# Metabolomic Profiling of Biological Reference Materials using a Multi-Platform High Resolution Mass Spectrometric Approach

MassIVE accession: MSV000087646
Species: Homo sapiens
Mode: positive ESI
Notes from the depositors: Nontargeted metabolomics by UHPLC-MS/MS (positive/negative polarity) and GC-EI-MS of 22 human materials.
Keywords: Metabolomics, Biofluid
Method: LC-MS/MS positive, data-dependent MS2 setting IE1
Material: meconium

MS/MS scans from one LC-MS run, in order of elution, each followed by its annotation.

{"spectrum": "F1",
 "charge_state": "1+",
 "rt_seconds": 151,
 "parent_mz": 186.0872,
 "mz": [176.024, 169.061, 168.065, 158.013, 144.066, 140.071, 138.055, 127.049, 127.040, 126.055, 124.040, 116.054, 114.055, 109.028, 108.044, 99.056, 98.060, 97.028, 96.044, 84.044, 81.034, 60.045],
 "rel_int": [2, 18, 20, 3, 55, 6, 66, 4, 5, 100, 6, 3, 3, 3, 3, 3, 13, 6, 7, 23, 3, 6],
 "annotation": ["", "C7H9N2O3+", "", "", "C6H10NO3+", "", "", "", "C6H7O3+", "C6H8NO2+", "C6H6NO2+", "", "", "", "", "", "C5H8NO+", "C5H5O2+", "C5H6NO+", "C4H6NO+", "", "C2H6NO+"]}
Assignment: The ion is C7H12N3O3+. (p = 0.92)

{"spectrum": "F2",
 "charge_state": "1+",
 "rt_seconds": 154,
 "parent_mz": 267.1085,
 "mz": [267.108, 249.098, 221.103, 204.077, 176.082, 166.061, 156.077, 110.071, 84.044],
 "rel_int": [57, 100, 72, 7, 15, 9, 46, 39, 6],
 "annotation": ["C11H15N4O4+ precursor", "C11H13N4O3+", "C10H13N4O2+", "C10H10N3O2+", "C9H10N3O+", "C7H8N3O2+", "C6H10N3O2+", "C5H8N3+", "C4H6NO+"]}
Assignment: The ion is C11H15N4O4+. Likely class: Carboxylic acids and derivatives. (p = 1.00)

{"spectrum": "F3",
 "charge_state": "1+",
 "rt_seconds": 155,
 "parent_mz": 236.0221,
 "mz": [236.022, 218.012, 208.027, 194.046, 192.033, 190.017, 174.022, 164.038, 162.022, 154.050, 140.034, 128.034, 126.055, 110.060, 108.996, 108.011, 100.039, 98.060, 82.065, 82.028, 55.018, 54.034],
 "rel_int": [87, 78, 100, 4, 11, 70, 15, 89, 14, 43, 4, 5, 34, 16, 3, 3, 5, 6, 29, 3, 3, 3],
 "annotation": ["C7H10NO6S+ precursor", "C7H8NO5S+", "C6H10NO5S+", "", "C6H10NO4S+", "C6H8NO4S+", "C6H8NO3S+", "C5H10NO3S+", "C5H8NO3S+", "C7H8NO3+", "C6H6NO3+", "C5H6NO3+", "C6H8NO2+", "C6H8NO+", "", "", "C4H6NO2+", "C5H8NO+", "C5H8N+", "", "", ""]}
Assignment: The ion is C7H10NO6S+. (p = 1.00).
Chance of each structure for C7H11NO7S [M+H-H2O]+: O=C(O)CCC(=NCCS(=O)(=O)O)C(=O)O (in silico) (15%); not listed (85%)
